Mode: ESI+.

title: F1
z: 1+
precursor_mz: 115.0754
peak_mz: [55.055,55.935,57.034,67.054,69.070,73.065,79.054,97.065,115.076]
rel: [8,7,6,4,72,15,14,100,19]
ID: C6H11O2+; most likely C6H10O2 as [M+H]+. No structure assigned. Observed at 31 s.
Assigned peaks: 55.055 C4H7+; 57.034 C3H5O+; 67.054 C5H7+; 69.070 C5H9+; 73.065 C4H9O+; 79.054 C6H7+; 97.065 C6H9O+; 115.076 precursor
Candidates for C6H10O2 [M+H]+, with the chance of each: Hexane-2,5-dione, CC(=O)CCC(C)=O: 0.16; 5-Hexanolide, CC1CCCC(=O)O1: 0.07; Adipaldehyde, O=CCCCCC=O: 0.06; 2-hydroxycyclohexan-1-one, O=C1CCCCC1O: 0.06; 3-hexenoic acid, CCC=CCC(=O)O: 0.05; not listed: 0.60

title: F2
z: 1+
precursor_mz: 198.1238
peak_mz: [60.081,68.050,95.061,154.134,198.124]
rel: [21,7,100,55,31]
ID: Ion formula C9H16N3O2+; adduct and structure open. Likely class: Carboxylic acids and derivatives. Observed at 73 s.
Assigned peaks: 60.081 C3H10N+; 68.050 C4H6N+; 95.061 C5H7N2+; 154.134 C8H16N3+; 198.124 precursor

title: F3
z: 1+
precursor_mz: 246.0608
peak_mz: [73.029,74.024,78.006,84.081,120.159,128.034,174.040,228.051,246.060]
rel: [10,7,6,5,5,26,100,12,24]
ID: Ion formula C9H12NO7+; adduct and structure open. Observed at 90 s.
Assigned peaks: 73.029 C3H5O2+; 74.024 C2H4NO2+; 84.081 C5H10N+; 128.034 C5H6NO3+; 174.040 C6H8NO5+; 228.051 C9H10NO6+; 246.060 precursor

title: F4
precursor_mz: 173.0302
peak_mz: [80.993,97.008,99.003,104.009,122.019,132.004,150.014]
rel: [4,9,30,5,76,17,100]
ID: No annotation. Observed at 546 s.

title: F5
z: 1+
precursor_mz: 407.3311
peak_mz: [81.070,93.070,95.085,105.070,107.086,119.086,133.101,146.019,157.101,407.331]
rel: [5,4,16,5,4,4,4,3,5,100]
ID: Best ion formula, uncertain: C29H43O+. Observed at 1004 s.
Assigned peaks: 81.070 C6H9+; 93.070 C7H9+; 95.085 C7H11+; 105.070 C8H9+; 107.086 C8H11+; 119.086 C9H11+; 133.101 C10H13+; 157.101 C12H13+; 407.331 precursor

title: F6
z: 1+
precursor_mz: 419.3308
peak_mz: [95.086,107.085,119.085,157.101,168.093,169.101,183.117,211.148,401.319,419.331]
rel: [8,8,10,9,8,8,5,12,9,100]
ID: Ion formula C30H43O+; adduct and structure open. Observed at 1010 s.
Assigned peaks: 95.086 C7H11+; 107.085 C8H11+; 119.085 C9H11+; 157.101 C12H13+; 168.093 C13H12+•; 169.101 C13H13+; 183.117 C14H15+; 211.148 C16H19+; 419.331 precursor

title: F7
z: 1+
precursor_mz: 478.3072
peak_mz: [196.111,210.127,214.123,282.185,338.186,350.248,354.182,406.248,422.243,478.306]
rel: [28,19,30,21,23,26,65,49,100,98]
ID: C29H40N3O3+; most likely C29H39N3O3 as [M+H]+. No structure assigned. Observed at 1075 s.
Assigned peaks: 196.111 C14H14N+; 210.127 C15H16N+; 214.123 C14H16NO+; 282.185 C19H24NO+; 338.186 C20H24N3O2+; 350.248 C24H32NO+; 354.182 C20H24N3O3+; 406.248 C25H32N3O2+; 422.243 C25H32N3O3+; 478.306 precursor

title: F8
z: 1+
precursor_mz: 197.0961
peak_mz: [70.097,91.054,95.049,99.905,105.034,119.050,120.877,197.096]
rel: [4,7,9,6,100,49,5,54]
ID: C14H13O+; most likely C14H12O as [M+H]+. No structure assigned. Likely class: Benzene and substituted derivatives. Observed at 1079 s.
Assigned peaks: 91.054 C7H7+; 95.049 C6H7O+; 105.034 C7H5O+; 119.050 C8H7O+; 197.096 precursor
Candidates for C14H12O [M+H]+, with the chance of each: 4-Methylbenzophenone, Cc1ccc(C(=O)c2ccccc2)cc1: 0.48; (3-methylphenyl)-phenylmethanone, Cc1cccc(C(=O)c2ccccc2)c1: 0.05; (6-methylidenecyclohexa-2,4-dien-1-ylidene)-phenylmethanol, C=c1ccccc1=C(O)c1ccccc1: 0.03; not listed: 0.44

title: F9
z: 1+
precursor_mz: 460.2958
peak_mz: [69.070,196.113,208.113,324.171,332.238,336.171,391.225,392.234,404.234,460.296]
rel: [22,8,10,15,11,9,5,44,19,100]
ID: C29H38N3O2+; most likely C29H37N3O2 as [M+H]+. No structure assigned. Observed at 1085 s.
Assigned peaks: 69.070 C5H9+; 208.113 C15H14N+; 324.171 C19H22N3O2+; 332.238 C24H30N+; 336.171 C20H22N3O2+; 391.225 C24H29N3O2+•; 392.234 C24H30N3O2+; 404.234 C25H30N3O2+; 460.296 precursor
Candidates for C29H37N3O2 [M+H]+, with the chance of each: C=CC(C)(C)c1[nH]c2c(C=CC(=C)C)cc(CC=C(C)C)cc2c1CC1N=C(O)C(C)N=C1O (in silico): 0.07; C=CC(C)(C)c1[nH]c2c(C=CC(=C)C)c(CC=C(C)C)ccc2c1CC1NC(=O)C(C)NC1=O (in silico): 0.05; C=CC(C)(C)c1[nH]c2ccc(C=CC(=C)C)c(CC=C(C)C)c2c1CC1NC(=O)C(C)NC1=O (in silico): 0.03; not listed: 0.85

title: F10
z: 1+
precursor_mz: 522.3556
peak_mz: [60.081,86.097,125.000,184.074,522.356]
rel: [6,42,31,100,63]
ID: Ion formula C26H53NO7P+; adduct and structure open. Likely class: Glycerophospholipids. Observed at 1096 s.
Assigned peaks: 60.081 C3H10N+; 86.097 C5H12N+; 125.000 C2H6O4P+; 184.074 C5H15NO4P+; 522.356 precursor

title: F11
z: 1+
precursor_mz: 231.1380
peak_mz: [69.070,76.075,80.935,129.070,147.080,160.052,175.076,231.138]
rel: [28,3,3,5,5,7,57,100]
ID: Ion formula C15H19O2+; adduct and structure open. Observed at 1119 s.
Assigned peaks: 69.070 C5H9+; 129.070 C10H9+; 147.080 C10H11O+; 160.052 C10H8O2+•; 175.076 C11H11O2+; 231.138 precursor

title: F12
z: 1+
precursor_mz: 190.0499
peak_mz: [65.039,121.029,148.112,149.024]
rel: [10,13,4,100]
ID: Ion formula C10H8NO3+; adduct and structure open. Observed at 1120 s.
Assigned peaks: 65.039 C5H5+; 121.029 C7H5O2+; 149.024 C8H5O3+

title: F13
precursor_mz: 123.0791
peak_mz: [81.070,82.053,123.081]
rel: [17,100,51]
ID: Unassigned. Observed at 1123 s.

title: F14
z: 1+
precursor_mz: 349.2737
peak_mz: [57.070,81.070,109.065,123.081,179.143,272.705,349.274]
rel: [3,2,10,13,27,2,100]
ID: Ion formula C22H37O3+; adduct and structure open. Observed at 1126 s.
Assigned peaks: 57.070 C4H9+; 81.070 C6H9+; 109.065 C7H9O+; 123.081 C8H11O+; 179.143 C12H19O+; 349.274 precursor

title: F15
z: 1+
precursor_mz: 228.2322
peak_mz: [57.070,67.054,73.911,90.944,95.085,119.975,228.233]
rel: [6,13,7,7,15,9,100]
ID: Ion formula C14H30NO+; adduct and structure open. Observed at 1129 s.
Assigned peaks: 57.070 C4H9+; 67.054 C5H7+; 95.085 C7H11+; 228.233 precursor

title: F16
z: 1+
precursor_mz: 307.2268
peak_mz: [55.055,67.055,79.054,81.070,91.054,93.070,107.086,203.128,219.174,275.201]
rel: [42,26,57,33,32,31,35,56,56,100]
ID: Ion formula C19H31O3+; adduct and structure open. Observed at 1140 s.
Assigned peaks: 55.055 C4H7+; 67.055 C5H7+; 79.054 C6H7+; 81.070 C6H9+; 91.054 C7H7+; 93.070 C7H9+; 107.086 C8H11+; 219.174 C15H23O+; 275.201 C18H27O2+

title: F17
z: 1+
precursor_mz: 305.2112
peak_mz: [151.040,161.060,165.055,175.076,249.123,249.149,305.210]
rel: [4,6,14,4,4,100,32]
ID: Ion formula C19H29O3+; adduct and structure open. Observed at 1163 s.
Assigned peaks: 151.040 C8H7O3+; 161.060 C10H9O2+; 165.055 C9H9O3+; 175.076 C11H11O2+; 249.149 C15H21O3+; 305.210 precursor

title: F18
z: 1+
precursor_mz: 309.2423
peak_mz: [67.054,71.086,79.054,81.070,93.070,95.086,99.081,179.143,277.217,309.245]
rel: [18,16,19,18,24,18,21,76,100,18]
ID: Ion formula C19H33O3+; adduct and structure open. Likely class: Fatty Acyls. Observed at 1163 s.
Assigned peaks: 67.054 C5H7+; 71.086 C5H11+; 79.054 C6H7+; 81.070 C6H9+; 93.070 C7H9+; 95.086 C7H11+; 99.081 C6H11O+; 179.143 C12H19O+; 277.217 C18H29O2+; 309.245 precursor

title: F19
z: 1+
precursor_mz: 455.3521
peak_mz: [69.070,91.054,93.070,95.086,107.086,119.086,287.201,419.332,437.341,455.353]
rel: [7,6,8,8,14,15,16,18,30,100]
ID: Ion formula C30H47O3+; adduct and structure open. Likely class: Prenol lipids. Observed at 1182 s.
Assigned peaks: 69.070 C5H9+; 91.054 C7H7+; 93.070 C7H9+; 95.086 C7H11+; 107.086 C8H11+; 119.086 C9H11+; 287.201 C19H27O2+; 419.332 C30H43O+; 437.341 C30H45O2+; 455.353 precursor

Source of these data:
Sample origin: Camellia sinensis
Instrument: Thermo Q-Exactive Focus
Sample metadata: factory: Hunan Baishaxi Tea Factory Co. Ltd; time: 1 years storage; material: dark tea leaves; treatment: Fuzhuan brick tea
Title: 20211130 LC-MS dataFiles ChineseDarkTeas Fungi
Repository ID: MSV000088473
